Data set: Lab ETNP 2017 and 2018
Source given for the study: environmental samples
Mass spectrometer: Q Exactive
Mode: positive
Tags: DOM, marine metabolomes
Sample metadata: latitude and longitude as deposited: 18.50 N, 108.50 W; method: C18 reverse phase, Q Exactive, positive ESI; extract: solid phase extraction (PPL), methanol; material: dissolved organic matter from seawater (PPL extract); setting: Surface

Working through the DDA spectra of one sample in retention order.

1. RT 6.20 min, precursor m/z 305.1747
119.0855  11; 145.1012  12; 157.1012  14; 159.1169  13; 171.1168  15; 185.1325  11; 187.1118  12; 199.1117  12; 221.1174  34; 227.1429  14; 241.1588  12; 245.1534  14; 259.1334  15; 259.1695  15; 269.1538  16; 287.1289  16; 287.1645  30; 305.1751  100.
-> The ion is C18H25O4+.

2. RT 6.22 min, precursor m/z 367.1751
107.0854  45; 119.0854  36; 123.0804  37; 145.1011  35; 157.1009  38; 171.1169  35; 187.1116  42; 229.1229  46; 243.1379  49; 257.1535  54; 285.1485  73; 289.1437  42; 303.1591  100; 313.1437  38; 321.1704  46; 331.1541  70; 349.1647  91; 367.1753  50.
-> Likely formula C19H26O7 ([M+H]+, ion C19H27O7+).

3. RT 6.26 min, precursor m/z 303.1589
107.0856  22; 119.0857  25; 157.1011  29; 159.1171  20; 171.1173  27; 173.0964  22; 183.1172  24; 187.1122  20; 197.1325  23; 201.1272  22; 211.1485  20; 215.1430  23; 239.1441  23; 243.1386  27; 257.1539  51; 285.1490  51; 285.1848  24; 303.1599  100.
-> The ion is C18H23O4+.

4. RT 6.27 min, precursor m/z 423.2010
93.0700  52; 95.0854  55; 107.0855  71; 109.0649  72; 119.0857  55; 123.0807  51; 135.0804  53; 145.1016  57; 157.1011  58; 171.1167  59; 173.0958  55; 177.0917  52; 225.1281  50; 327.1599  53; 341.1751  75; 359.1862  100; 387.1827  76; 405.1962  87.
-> The ion is C22H31O8+. This ion alone may not settle the call.

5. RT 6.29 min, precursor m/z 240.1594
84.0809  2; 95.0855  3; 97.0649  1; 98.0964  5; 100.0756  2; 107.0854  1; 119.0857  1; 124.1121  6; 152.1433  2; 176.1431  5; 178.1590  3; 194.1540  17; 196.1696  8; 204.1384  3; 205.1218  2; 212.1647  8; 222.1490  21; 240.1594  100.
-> The ion is C13H22NO3+.

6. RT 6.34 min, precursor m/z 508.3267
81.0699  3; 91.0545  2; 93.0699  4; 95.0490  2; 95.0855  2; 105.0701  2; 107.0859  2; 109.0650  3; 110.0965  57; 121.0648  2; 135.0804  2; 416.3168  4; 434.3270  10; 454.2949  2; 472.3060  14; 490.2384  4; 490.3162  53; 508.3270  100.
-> The ion is C28H46NO7+.

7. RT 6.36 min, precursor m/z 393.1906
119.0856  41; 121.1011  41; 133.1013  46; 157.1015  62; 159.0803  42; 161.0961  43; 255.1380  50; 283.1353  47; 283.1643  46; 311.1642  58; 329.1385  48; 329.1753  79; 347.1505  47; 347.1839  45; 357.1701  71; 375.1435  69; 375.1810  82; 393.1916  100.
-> Likely formula C21H28O7 ([M+H]+, ion C21H29O7+). Likely class: Prenol lipids.

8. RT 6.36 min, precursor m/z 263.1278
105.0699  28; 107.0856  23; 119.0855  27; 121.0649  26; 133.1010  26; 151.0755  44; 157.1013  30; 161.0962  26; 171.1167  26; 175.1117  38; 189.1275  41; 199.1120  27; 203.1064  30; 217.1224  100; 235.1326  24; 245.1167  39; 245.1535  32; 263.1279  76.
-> The ion is C15H19O4+.

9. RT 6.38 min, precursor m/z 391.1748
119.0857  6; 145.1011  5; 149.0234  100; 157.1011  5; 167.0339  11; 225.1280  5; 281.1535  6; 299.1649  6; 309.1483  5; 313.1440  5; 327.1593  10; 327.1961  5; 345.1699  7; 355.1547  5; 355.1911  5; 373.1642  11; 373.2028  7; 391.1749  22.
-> The ion is C21H27O7+.

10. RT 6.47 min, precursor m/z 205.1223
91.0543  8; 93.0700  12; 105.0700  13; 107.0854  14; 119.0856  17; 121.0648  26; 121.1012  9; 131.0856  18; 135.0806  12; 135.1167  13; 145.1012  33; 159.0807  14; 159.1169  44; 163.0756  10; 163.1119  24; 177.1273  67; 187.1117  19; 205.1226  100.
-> The ion is C13H17O2+.

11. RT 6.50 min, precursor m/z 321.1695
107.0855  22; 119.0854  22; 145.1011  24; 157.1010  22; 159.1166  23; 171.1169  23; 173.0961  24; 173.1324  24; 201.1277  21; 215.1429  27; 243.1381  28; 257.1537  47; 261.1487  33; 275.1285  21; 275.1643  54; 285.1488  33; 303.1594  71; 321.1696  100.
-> The ion is C18H25O5+.

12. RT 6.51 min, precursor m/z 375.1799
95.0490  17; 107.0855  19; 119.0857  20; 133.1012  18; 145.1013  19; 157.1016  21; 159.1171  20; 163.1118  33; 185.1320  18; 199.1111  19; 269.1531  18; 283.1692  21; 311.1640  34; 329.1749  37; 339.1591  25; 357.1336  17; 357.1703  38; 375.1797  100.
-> The ion is C21H27O6+.

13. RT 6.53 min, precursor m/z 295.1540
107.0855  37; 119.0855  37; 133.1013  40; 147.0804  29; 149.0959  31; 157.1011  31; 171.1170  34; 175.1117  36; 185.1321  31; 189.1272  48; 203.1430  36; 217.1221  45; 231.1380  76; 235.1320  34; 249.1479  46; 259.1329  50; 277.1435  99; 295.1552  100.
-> Likely formula C16H22O5 ([M+H]+, ion C16H23O5+).

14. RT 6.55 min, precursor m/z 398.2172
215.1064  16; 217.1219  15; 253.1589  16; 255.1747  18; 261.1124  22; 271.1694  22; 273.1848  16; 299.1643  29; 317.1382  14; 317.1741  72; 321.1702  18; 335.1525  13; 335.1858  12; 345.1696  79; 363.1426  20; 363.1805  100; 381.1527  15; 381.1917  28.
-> Likely formula C20H28O7 ([M+NH4]+, ion C20H32NO7+).

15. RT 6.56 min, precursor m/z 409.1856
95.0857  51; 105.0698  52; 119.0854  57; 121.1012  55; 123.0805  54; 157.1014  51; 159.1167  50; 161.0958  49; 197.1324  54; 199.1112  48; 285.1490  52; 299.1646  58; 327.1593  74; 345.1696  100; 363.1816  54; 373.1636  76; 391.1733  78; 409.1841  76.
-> Likely formula C21H28O8 ([M+H]+, ion C21H29O8+).

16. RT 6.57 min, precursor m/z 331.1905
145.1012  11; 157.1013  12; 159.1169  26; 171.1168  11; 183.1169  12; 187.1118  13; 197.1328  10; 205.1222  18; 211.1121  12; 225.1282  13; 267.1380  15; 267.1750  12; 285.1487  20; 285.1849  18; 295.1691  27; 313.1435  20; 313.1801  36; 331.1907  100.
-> The ion is C20H27O4+.

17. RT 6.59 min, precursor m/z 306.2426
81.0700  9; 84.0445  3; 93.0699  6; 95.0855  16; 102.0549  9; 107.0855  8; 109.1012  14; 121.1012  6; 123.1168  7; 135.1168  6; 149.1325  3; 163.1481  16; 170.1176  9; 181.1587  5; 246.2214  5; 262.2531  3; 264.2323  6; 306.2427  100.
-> The ion is C19H32NO2+.

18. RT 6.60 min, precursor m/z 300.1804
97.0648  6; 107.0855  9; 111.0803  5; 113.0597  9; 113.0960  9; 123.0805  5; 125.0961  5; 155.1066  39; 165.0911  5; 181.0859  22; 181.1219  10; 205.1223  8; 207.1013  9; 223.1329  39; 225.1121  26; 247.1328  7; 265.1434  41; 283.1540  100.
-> Likely formula C15H22O5 ([M+NH4]+, ion C15H26NO5+).

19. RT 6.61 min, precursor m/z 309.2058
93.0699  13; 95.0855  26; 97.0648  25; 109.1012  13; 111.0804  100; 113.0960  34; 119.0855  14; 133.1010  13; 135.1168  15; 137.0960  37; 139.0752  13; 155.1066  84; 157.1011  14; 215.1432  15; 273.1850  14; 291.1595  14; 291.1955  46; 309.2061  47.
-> The ion is C18H29O4+.

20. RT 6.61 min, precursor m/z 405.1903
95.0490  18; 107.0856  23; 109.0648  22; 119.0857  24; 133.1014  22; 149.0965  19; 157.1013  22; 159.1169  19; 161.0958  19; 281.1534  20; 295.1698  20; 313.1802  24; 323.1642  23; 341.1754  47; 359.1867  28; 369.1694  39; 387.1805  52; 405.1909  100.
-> Likely formula C22H28O7 ([M+H]+, ion C22H29O7+).

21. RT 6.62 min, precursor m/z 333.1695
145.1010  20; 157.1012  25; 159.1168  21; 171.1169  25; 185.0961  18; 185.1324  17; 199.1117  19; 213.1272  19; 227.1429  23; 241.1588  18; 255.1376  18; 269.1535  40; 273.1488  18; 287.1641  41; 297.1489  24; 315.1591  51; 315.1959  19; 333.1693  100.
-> The ion is C19H25O5+.

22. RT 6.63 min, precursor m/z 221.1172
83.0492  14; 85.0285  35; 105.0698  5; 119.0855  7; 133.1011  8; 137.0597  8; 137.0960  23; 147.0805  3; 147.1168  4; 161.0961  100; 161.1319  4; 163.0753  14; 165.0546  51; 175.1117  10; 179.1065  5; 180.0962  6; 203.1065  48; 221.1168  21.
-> The ion is C13H17O3+.

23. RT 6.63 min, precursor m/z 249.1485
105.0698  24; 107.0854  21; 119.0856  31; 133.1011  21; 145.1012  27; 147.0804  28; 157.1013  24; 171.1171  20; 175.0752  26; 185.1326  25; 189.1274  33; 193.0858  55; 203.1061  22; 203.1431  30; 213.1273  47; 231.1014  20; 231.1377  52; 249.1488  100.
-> The ion is C15H21O3+.

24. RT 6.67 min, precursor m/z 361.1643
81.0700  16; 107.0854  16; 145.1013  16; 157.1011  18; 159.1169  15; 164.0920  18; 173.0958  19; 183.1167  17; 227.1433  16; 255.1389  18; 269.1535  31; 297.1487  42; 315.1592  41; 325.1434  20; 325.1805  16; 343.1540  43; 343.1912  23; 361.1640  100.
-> The ion is C20H25O6+.

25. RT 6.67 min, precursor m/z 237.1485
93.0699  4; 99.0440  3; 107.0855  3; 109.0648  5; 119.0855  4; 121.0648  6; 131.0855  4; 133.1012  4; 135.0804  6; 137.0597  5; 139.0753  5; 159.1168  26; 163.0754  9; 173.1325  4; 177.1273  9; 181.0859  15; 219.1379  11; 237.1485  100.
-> Likely formula C14H20O3 ([M+H]+, ion C14H21O3+).

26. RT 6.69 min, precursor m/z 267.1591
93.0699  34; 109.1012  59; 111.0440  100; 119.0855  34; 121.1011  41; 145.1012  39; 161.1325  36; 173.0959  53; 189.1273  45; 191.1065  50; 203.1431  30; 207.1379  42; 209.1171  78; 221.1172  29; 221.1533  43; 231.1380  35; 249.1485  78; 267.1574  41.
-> Likely formula C15H22O4 ([M+H]+, ion C15H23O4+).

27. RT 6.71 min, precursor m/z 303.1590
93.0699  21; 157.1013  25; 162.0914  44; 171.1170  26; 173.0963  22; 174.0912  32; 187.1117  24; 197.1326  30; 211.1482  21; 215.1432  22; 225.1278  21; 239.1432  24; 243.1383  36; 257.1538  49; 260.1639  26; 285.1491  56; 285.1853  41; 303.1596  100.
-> The ion is C18H23O4+.

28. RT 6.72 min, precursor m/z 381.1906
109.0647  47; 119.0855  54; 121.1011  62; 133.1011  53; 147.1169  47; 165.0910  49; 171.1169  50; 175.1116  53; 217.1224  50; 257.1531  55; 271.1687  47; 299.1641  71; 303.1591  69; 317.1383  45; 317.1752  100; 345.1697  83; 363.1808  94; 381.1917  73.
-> Likely formula C20H28O7 ([M+H]+, ion C20H29O7+).

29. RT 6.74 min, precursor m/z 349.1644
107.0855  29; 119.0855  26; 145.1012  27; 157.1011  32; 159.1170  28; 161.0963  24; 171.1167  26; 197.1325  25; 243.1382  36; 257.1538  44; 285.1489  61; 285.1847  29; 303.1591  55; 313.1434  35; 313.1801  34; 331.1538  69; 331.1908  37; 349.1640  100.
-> Likely formula C19H24O6 ([M+H]+, ion C19H25O6+).
